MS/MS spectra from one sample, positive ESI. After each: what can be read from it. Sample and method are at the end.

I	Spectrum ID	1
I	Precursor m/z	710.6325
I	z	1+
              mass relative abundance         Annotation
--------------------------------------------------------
          155.1420              0.008
          183.1738              0.009
          369.3517              0.024          C27H45+
          370.3579              0.020
          411.3461              0.244        C25H47O4+
          437.3613              0.075        C27H49O4+
          439.3771              0.128        C27H51O4+
          465.3933              0.115        C29H53O4+
          467.4095              0.067        C29H55O4+
          493.4247              0.349        C31H57O4+
          495.4368              0.010
          521.4553              0.264        C33H61O4+
          549.4878              0.067        C35H65O4+
          581.5433              0.027
          689.5724              0.280
          693.6045              0.013
          696.6193              0.138
          710.6292              1.000 C43H84NO6+ (precursor)
Assignment: Level 3: TG 40:1 | C43H80O6 | [M+NH4]+. tR 545 s.

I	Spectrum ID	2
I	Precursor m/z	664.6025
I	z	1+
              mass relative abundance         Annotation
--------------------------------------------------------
          279.2304              0.072        C18H31O2+
          359.2935              0.031
          367.3344              0.068          C27H43+
          369.3520              0.538          C27H45+
          647.4624              0.100
          647.5784              1.000        C45H75O2+
Assignment: Fragments are those of a cholesteryl ester. Mass fits CE 18:3, C45H74O2, as [M+NH4]+. tR 555 s.

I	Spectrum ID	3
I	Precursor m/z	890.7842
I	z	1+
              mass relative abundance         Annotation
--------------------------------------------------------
          261.2215              0.065         C18H29O+
          573.4886              0.151        C37H65O4+
          575.4998              0.034
          576.5041              0.020
          577.5187              0.230        C37H69O4+
          591.4936              0.025
          599.5034              0.236
          601.5137              0.023
          603.5283              0.021
          617.5059              0.033
          837.7355              0.082        C55H97O5+
          855.7437              1.000        C55H99O6+
          872.7646              0.026
          873.7457              0.032
          881.7620              0.222
          890.7787              0.688 C55H104NO7+ (precursor)
Assignment: Likely formula C55H100O7 ([M+NH4]+, ion C55H104NO7+). (p = 0.99). tR 557 s.

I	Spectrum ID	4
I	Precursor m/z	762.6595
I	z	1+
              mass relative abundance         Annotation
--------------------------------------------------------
          261.2220              0.016         C18H29O+
          463.3793              0.073        C29H51O4+
          465.3952              0.138        C29H53O4+
          467.4105              0.150        C29H55O4+
          489.3948              0.144        C31H53O4+
          491.4072              0.035        C31H55O4+
          517.4268              0.060        C33H57O4+
          519.4435              0.012        C33H59O4+
          545.4587              0.059        C35H61O4+
          547.4739              0.024        C35H63O4+
          573.4896              0.090        C37H65O4+
          575.5052              0.089        C37H67O4+
          601.5207              0.061        C39H69O4+
          636.6625              0.033
          680.6243              0.011
          727.6230              0.020        C47H83O5+
          745.6343              0.059        C47H85O6+
          762.6620              1.000 C47H88NO6+ (precursor)
Assignment: The ion is C47H88NO6+. Likely class: Glycerolipids. (p = 1.00). tR 559 s.

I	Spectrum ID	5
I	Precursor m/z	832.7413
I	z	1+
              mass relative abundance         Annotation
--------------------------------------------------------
           88.1128              0.047          C5H14N+
          313.2751              0.028
          521.4567              1.000        C33H61O4+
          523.4733              0.181        C33H63O4+
          545.4559              0.023
          547.4745              0.055        C35H63O4+
          549.4890              0.257        C35H65O4+
          559.4393              0.033
          573.4899              0.101        C37H65O4+
          575.5053              0.276        C37H67O4+
          577.5213              0.044        C37H69O4+
          587.4706              0.024
          601.5222              0.141        C39H69O4+
          603.5375              0.111        C39H71O4+
          797.6716              0.024
          815.6797              0.259
Assignment: triacylglycerol; TG 49:3; C52H94O6; [M+NH4]+. tR 561 s.

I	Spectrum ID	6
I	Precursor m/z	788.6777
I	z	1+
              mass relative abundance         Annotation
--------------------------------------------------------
          439.3787              0.025        C27H51O4+
          467.4103              0.033        C29H55O4+
          489.3941              0.091        C31H53O4+
          491.4107              0.119        C31H55O4+
          493.4262              0.111        C31H57O4+
          495.4419              0.054        C31H59O4+
          515.4095              0.030        C33H55O4+
          517.4266              0.036        C33H57O4+
          543.4417              0.027        C35H59O4+
          547.4722              0.023        C35H63O4+
          571.4733              0.035        C37H63O4+
          573.4867              0.047        C37H65O4+
          599.5042              0.067        C39H67O4+
          601.5187              0.102        C39H69O4+
          712.6496              0.023
          751.6752              0.121
          771.6486              0.071        C49H87O6+
          788.6766              1.000 C49H90NO6+ (precursor)
Assignment: [M+NH4]+ of TG 46:4, C49H86O6 (rule-based lipid annotation). tR 564 s.

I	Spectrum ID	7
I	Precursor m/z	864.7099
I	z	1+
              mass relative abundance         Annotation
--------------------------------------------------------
          519.4416              0.165        C33H59O4+
          543.4398              0.109        C35H59O4+
          545.4564              0.132        C35H61O4+
          547.4692              0.167        C35H63O4+
          549.4885              0.278        C35H65O4+
          551.5045              0.426        C35H67O4+
          565.4843              0.542        C35H65O5+
          567.4406              0.072        C37H59O4+
          575.5039              0.094        C37H67O4+
          577.5200              0.272        C37H69O4+
          591.4993              1.000        C37H67O5+
          597.4895              0.066        C39H65O4+
          599.5070              0.112
          764.6815              0.091
          838.6967              0.456       C53H92NO6+
          841.6959              0.082
          847.7327              0.286
          858.7267              0.584
Assignment: The ion is C55H94NO6+. (p = 0.98). tR 567 s.

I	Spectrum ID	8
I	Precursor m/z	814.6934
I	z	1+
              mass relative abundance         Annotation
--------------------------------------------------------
          493.4245              0.092        C31H57O4+
          515.4087              0.027        C33H55O4+
          517.4254              0.048        C33H57O4+
          519.4412              0.046        C33H59O4+
          521.4542              0.045        C33H61O4+
          541.4241              0.029        C35H57O4+
          543.4402              0.027        C35H59O4+
          569.4518              0.022        C37H61O4+
          573.4854              0.028        C37H65O4+
          575.5002              0.022        C37H67O4+
          597.4897              0.034        C39H65O4+
          599.5046              0.030        C39H67O4+
          601.5175              0.022        C39H69O4+
          743.6179              0.167        C47H83O6+
          768.6719              0.030
          779.6840              0.161
          797.6661              0.076        C51H89O6+
          814.6918              1.000 C51H92NO6+ (precursor)
Assignment: Lipid: TG 48:5 (C51H88O6, [M+NH4]+). tR 570 s.

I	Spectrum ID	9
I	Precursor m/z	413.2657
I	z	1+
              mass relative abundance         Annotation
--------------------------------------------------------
          149.0214              0.016
          301.1424              0.774      C16H22NaO4+
          383.2868              0.023
          383.3329              0.363
          413.2679              1.000 C24H38NaO4+ (precursor)
Assignment: Likely formula C24H38O4 ([M+Na]+, ion C24H38NaO4+). Likely class: Benzene and substituted derivatives. (p = 0.96). tR 572 s.
Ranked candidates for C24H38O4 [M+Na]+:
Dioctyl Phthalate, CCCCCCCCOC(=O)c1ccccc1C(=O)OCCCCCCCC 49%
Diisooctyl phthalate, CC(C)CCCCCOC(=O)c1ccccc1C(=O)OCCCCCC(C)C 9%
CCCCCCCCOC(=O)c1ccccc1C(=O)OCC(C)CC(C)(C)C 6%
2-O-(2-ethylhexyl) 1-O-octyl benzene-1,2-dicarboxylate, CCCCCCCCOC(=O)c1ccccc1C(=O)OCC(CC)CCCC 5%
not listed 31%

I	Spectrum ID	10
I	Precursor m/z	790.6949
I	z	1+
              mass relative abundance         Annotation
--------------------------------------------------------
          263.2375              0.033         C18H31O+
          491.4096              0.429        C31H55O4+
          493.4247              0.660        C31H57O4+
          495.4402              0.033        C31H59O4+
          517.4260              0.065        C33H57O4+
          519.4412              0.312        C33H59O4+
          521.4563              0.027        C33H61O4+
          545.4572              0.199        C35H61O4+
          547.4728              0.163        C35H63O4+
          573.4883              0.326        C37H65O4+
          575.5049              0.076        C37H67O4+
          601.5192              0.438        C39H69O4+
          603.5330              0.023
          755.6525              0.033        C49H87O5+
          773.6680              0.156        C49H89O6+
          774.6635              0.029       C48H88NO6+
          788.1705              0.026
          790.6924              1.000 C49H92NO6+ (precursor)
Assignment: Level 3: TG 46:3 | C49H88O6 | [M+NH4]+. tR 573 s.

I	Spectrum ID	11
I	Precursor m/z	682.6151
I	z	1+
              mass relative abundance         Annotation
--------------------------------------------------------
          135.1173              0.023
          147.1168              0.033
          161.1318              0.033
          243.2093              0.024
          279.2315              0.027
          297.2393              0.170
          369.3515              1.000          C27H45+
          464.3802              0.030
          665.4597              0.039
          665.5866              0.111        C45H77O3+
          682.6202              0.196 C45H80NO3+ (precursor)
Assignment: [M+NH4]+ of CE 18:2;O, C45H76O3. (p = 0.99). tR 576 s.

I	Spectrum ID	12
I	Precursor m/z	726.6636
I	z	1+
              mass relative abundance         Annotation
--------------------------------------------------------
          279.2300              0.024
          297.2432              0.105        C18H33O3+
          369.3525              1.000          C27H45+
          425.3639              0.039
          439.3799              0.076        C27H51O4+
          453.3940              0.313        C28H53O4+
          467.4072              0.172        C29H55O4+
          481.4295              0.111
          495.4447              0.028
          509.4572              0.093        C32H61O4+
          523.4771              0.032
          537.4875              0.116        C34H65O4+
          551.5002              0.057        C35H67O4+
          565.5147              0.042        C36H69O4+
          665.5867              0.114
          682.6125              0.185
          691.6470              0.034
          726.6617              0.827 C44H88NO6+ (precursor)
Assignment: Level 3: TG 41:0 | C44H84O6 | [M+NH4]+. tR 576 s.

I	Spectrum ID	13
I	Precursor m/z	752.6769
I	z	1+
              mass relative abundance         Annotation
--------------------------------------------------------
          453.3939              0.210        C28H53O4+
          465.3962              0.036        C29H53O4+
          467.4086              0.051        C29H55O4+
          479.4103              0.202        C30H55O4+
          481.4243              0.042        C30H57O4+
          493.4255              0.118        C31H57O4+
          495.4389              0.030        C31H59O4+
          507.4402              0.058        C32H59O4+
          509.4554              0.022        C32H61O4+
          535.4735              0.056        C34H63O4+
          537.4877              0.026        C34H65O4+
          543.4969              0.059        C33H67O5+
          549.4888              0.029        C35H65O4+
          551.5062              0.018        C35H67O4+
          563.5023              0.114        C36H67O4+
          577.5154              0.096        C37H69O4+
          591.5386              0.021
          752.6769              1.000 C46H90NO6+ (precursor)
Assignment: Lipid: TG 43:1 (C46H86O6, [M+NH4]+). tR 579 s.

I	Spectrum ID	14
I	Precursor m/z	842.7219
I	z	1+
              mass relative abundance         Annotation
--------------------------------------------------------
          519.4415              0.030        C33H59O4+
          520.4414              0.012
          521.4513              0.024
          522.4540              0.016       C32H60NO4+
          543.4417              0.033        C35H59O4+
          545.4559              0.318        C35H61O4+
          547.4721              0.102        C35H63O4+
          571.4720              0.091        C37H63O4+
          573.4872              0.027        C37H65O4+
          597.4876              0.035        C39H65O4+
          599.5036              0.200        C39H67O4+
          601.5158              0.028        C39H69O4+
          602.5148              0.016       C38H68NO4+
          802.6922              0.014       C50H92NO6+
          807.6819              0.020        C53H91O5+
          819.7197              0.127
          825.6986              0.150        C53H93O6+
          842.7220              1.000 C53H96NO6+ (precursor)
Assignment: Lipid: TG 50:5 (C53H92O6, [M+NH4]+). tR 579 s.

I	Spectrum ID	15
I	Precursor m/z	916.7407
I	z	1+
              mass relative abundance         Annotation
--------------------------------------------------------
          571.4718              0.061        C37H63O4+
          577.5231              0.016
          595.4709              0.088        C39H63O4+
          597.4899              0.140
          599.5048              0.041        C39H67O4+
          601.5207              0.050
          603.5388              0.042
          615.4933              0.029        C39H67O5+
          617.5143              0.100        C39H69O5+
          619.5283              0.057        C39H71O5+
          621.4854              0.026        C41H65O4+
          645.4880              0.016        C43H65O4+
          875.7156              0.051        C57H95O6+
          881.7576              0.048
          892.7421              0.237
          899.7672              0.113
          901.7690              0.160
          916.7505              1.000
Assignment: The ion is best explained as C59H98NO6+. tR 580 s.

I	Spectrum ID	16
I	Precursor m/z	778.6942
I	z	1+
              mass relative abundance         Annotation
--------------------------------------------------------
          467.4114              0.470        C29H55O4+
          479.4105              0.082        C30H55O4+
          481.4271              0.183        C30H57O4+
          491.4014              0.043
          495.4424              0.507        C31H59O4+
          505.4250              0.080        C32H57O4+
          507.4421              0.032        C32H59O4+
          519.4414              0.093        C33H59O4+
          521.4558              0.040        C33H61O4+
          523.4741              0.449        C33H63O4+
          533.4579              0.038        C34H61O4+
          551.5029              0.079        C35H67O4+
          561.4883              0.094        C36H65O4+
          575.5047              0.060        C37H67O4+
          589.5153              0.040        C38H69O4+
          740.6785              0.200       C45H90NO6+
          743.6215              0.058
          778.6943              1.000 C48H92NO6+ (precursor)
Assignment: The ion is C48H92NO6+. Likely class: Glycerolipids. (p = 0.93). tR 581 s.

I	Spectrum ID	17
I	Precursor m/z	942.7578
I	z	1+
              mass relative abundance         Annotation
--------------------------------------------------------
          267.2089              0.008
          285.2222              0.010         C20H29O+
          337.2747              0.024        C21H37O3+
          597.4886              0.066        C39H65O4+
          605.5438              0.013
          621.4891              0.096        C41H65O4+
          623.5035              0.112        C41H67O4+
          645.4880              0.031        C43H65O4+
          647.5046              0.023        C43H67O4+
          847.6754              0.028        C55H91O6+
          857.7349              0.011        C58H97O4+
          860.7051              0.027
          865.6808              0.035
          883.7537              0.207        C60H99O4+
          907.7729              0.029
          925.7315              0.058        C61H97O6+
          939.7495              0.007
          942.7558              1.000 C61H100NO6+ (precursor)
Assignment: [M+NH4]+ of TG 58:11, C61H96O6 (rule-based lipid annotation). tR 583 s.

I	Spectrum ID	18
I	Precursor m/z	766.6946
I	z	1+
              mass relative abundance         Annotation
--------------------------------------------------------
          183.1740              0.023
          211.2055              0.022
          265.2518              0.028
          467.4093              0.831        C29H55O4+
          493.4254              0.690        C31H57O4+
          495.4408              0.428        C31H59O4+
          521.4564              1.000        C33H61O4+
          523.4728              0.164        C33H63O4+
          549.4877              0.957        C35H65O4+
          577.5197              0.400        C37H69O4+
          749.6685              0.054        C47H89O6+
          764.2509              0.031
          766.6931              0.930 C47H92NO6+ (precursor)
Assignment: Level 3: TG 44:1 | C47H88O6 | [M+NH4]+. Sum composition; the individual chains are not resolved. tR 584 s.

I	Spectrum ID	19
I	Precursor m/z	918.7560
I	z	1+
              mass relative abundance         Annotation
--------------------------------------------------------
          285.2216              0.017         C20H29O+
          337.2745              0.035        C21H37O3+
          575.5071              0.065
          577.5230              0.043       C40H67NO+•
          597.4888              0.188        C39H65O4+
          599.5037              0.230        C39H67O4+
          603.5352              0.027        C39H71O4+
          617.5136              0.023        C39H69O5+
          619.5302              0.066        C39H71O5+
          621.4882              0.159        C41H65O4+
          623.5033              0.076        C41H67O4+
          869.7247              0.022
          873.7009              0.031        C57H93O6+
          880.7379              0.014       C56H98NO6+
          886.7546              0.090
          901.7318              0.146        C59H97O6+
          915.8257              0.018
          918.7545              1.000 C59H100NO6+ (precursor)
Assignment: The ion is C59H100NO6+. Likely class: Glycerolipids. (p = 1.00). tR 585 s.

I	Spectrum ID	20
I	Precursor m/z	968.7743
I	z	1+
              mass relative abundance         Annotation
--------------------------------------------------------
          337.2744              0.020        C21H37O3+
          621.4869              0.018        C41H65O4+
          623.5028              0.107        C41H67O4+
          647.5040              0.089        C43H67O4+
          649.5215              0.016
          671.5032              0.020        C45H67O4+
          900.7161              0.009
          923.7157              0.358        C61H95O6+
          949.7222              0.174
          949.8344              0.007
          951.7454              0.030        C63H99O6+
          964.6719              0.010
          964.7119              0.011
          964.8376              0.341
          968.7719              1.000 C63H102NO6+ (precursor)
Assignment: Lipid: TG 60:12 (C63H98O6, [M+NH4]+). Only the total of carbons and double bonds is known. tR 588 s.

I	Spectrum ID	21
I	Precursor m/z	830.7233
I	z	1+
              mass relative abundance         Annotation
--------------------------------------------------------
          263.2376              0.026         C18H31O+
          519.4427              0.408        C33H59O4+
          521.4575              0.626        C33H61O4+
          531.4380              0.030        C34H59O4+
          533.4562              0.077        C34H61O4+
          535.4737              0.095        C34H63O4+
          545.4565              0.146        C35H61O4+
          547.4738              0.349        C35H63O4+
          549.4886              0.025        C35H65O4+
          559.4746              0.055        C36H63O4+
          571.4698              0.050        C37H63O4+
          573.4891              0.349        C37H65O4+
          575.5062              0.166        C37H67O4+
          601.5220              0.469        C39H69O4+
          801.6973              0.036        C51H93O6+
          813.6982              0.063        C52H93O6+
          818.7264              0.063
          830.7259              1.000 C52H96NO6+ (precursor)
Assignment: Level 3: TG 49:4 | C52H92O6 | [M+NH4]+. tR 589 s.

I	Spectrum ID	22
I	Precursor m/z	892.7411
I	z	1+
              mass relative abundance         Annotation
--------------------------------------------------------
          521.4583              0.103
          523.4716              0.069        C33H63O4+
          545.4581              0.042
          547.4720              0.131        C35H63O4+
          569.4571              0.072        C37H61O4+
          571.4714              0.085        C37H63O4+
          573.4889              0.039        C37H65O4+
          575.5042              0.140        C37H67O4+
          577.5192              0.082        C37H69O4+
          593.5096              0.044        C37H69O5+
          597.4875              0.047        C39H65O4+
          601.5144              0.056        C39H69O4+
          619.5289              0.055        C39H71O5+
          647.4985              0.029        C43H67O4+
          825.6917              0.056        C53H93O6+
          842.7271              0.380       C53H96NO6+
          875.7303              0.071      C57H97NO5+•
          892.7455              1.000 C57H98NO6+ (precursor)
Assignment: The ion is best explained as C57H98NO6+. tR 590 s.

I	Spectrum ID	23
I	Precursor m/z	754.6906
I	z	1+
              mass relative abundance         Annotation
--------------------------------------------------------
          453.3935              0.034        C28H53O4+
          467.4095              0.094        C29H55O4+
          481.4258              0.370        C30H57O4+
          495.4415              0.273        C31H59O4+
          509.4572              0.246        C32H61O4+
          519.4399              0.044
          523.4730              0.060        C33H63O4+
          537.4891              0.241        C34H65O4+
          551.5042              0.053        C35H67O4+
          565.5197              0.062        C36H69O4+
          752.2809              0.007
          754.6935              1.000 C46H92NO6+ (precursor)
Assignment: triacylglycerol; TG 43:0; C46H88O6; [M+NH4]+. tR 591 s.

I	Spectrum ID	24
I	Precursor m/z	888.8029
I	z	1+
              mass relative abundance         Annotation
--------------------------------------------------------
           88.1129              0.024
          575.5045              0.079        C37H67O4+
          577.5183              1.000        C37H69O4+
          589.4811              0.031
          601.5202              0.024
          603.5349              0.022
          615.4998              0.050
          871.7401              0.226
          885.6987              0.163
Assignment: Likely formula C56H102O6 ([M+NH4]+, ion C56H106NO6+). (p = 0.90). tR 595 s.

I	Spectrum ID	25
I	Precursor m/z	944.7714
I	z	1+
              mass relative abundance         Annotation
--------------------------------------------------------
          203.1794              0.014          C15H23+
          269.2269              0.015          C20H29+
          287.2376              0.016         C20H31O+
          337.2741              0.031        C21H37O3+
          339.2901              0.019        C21H39O3+
          577.5217              0.064
          597.4887              0.022        C39H65O4+
          599.5048              0.130        C39H67O4+
          623.5046              0.245        C41H67O4+
          625.5204              0.088        C41H69O4+
          645.4871              0.028        C43H65O4+
          647.5038              0.061        C43H67O4+
          649.5185              0.024        C43H69O4+
          871.7403              0.016
          888.7688              0.047
          927.7462              0.096        C61H99O6+
          941.7559              0.013
          944.7706              1.000 C61H102NO6+ (precursor)
Assignment: The ion is C61H102NO6+. Likely class: Glycerolipids. (p = 1.00). tR 595 s.

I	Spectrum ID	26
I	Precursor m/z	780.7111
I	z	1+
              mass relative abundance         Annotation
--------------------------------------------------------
          467.4138              0.010
          479.4073              0.026        C30H55O4+
          481.4246              0.189        C30H57O4+
          493.4198              0.062
          495.4400              0.079        C31H59O4+
          507.4415              0.186        C32H59O4+
          509.4543              0.070        C32H61O4+
          521.4548              0.138        C33H61O4+
          523.4711              0.078        C33H63O4+
          535.4722              0.108        C34H63O4+
          537.4860              0.043        C34H65O4+
          549.4907              0.028        C35H65O4+
          551.4991              0.012        C35H67O4+
          563.5046              0.124        C36H67O4+
          577.5090              0.071      C36H67NO4+•
          591.5354              0.036        C38H71O4+
          763.6729              0.013
          780.7066              1.000 C48H94NO6+ (precursor)
Assignment: The ion is C48H94NO6+. Likely class: Glycerolipids. (p = 1.00). tR 596 s.

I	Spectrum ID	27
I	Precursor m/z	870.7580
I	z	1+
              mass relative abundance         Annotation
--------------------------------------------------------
          237.2211              0.040
          245.2258              0.041          C18H29+
          261.2209              0.114         C18H29O+
          263.2364              0.111         C18H31O+
          311.2577              0.055        C19H35O3+
          337.2741              0.082        C21H37O3+
          547.4722              0.054        C35H63O4+
          571.4705              0.397        C37H63O4+
          573.4852              1.000        C37H65O4+
          575.4999              0.542        C37H67O4+
          597.4857              0.464        C39H65O4+
          599.5005              0.823        C39H67O4+
          601.5137              0.214
          835.7178              0.199        C55H95O5+
          853.7254              0.955        C55H97O6+
          865.6857              0.043
          867.9802              0.082
          870.7529              0.909 C55H100NO6+ (precursor)
Assignment: Lipid: TG 52:5 (C55H96O6, [M+NH4]+). tR 597 s.

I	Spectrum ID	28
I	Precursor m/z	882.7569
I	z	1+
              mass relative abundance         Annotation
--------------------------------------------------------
          197.0804              0.040        C10H13O4+
          337.2745              0.015        C21H37O3+
          561.4872              0.085        C36H65O4+
          571.4717              0.050        C37H63O4+
          573.4892              0.249        C37H65O4+
          575.5045              0.103        C37H67O4+
          583.4687              0.020        C38H63O4+
          585.4865              0.063        C38H65O4+
          587.5003              0.068        C38H67O4+
          589.5161              0.023        C38H69O4+
          597.4886              0.116        C39H65O4+
          599.5047              0.195        C39H67O4+
          601.5178              0.046        C39H69O4+
          623.5029              0.026        C41H67O4+
          853.7321              0.052        C55H97O6+
          864.8204              0.058
          865.7194              0.127
          882.7519              1.000 C56H100NO6+ (precursor)
Assignment: The ion is C56H100NO6+. Likely class: Glycerolipids. (p = 0.97). tR 597 s.

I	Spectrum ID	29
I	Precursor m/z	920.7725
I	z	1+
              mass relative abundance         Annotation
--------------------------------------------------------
          203.1789              0.033          C15H23+
          269.2265              0.039          C20H29+
          287.2370              0.056         C20H31O+
          337.2733              0.082        C21H37O3+
          339.2890              0.038        C21H39O3+
          573.4871              0.084        C37H65O4+
          597.4866              0.033        C39H65O4+
          599.5015              0.526        C39H67O4+
          601.5168              0.344        C39H69O4+
          621.4883              0.154        C41H65O4+
          623.5020              0.350        C41H67O4+
          625.5180              0.122        C41H69O4+
          647.5034              0.057        C43H67O4+
          885.7347              0.039        C59H97O5+
          887.7185              0.036
          903.7442              0.362        C59H99O6+
          917.8345              0.034
          920.7693              1.000 C59H102NO6+ (precursor)
Assignment: Level 3: TG 56:8 | C59H98O6 | [M+NH4]+. tR 598 s.

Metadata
Method: QTOF positive mode
Run type: pooled QC
Study: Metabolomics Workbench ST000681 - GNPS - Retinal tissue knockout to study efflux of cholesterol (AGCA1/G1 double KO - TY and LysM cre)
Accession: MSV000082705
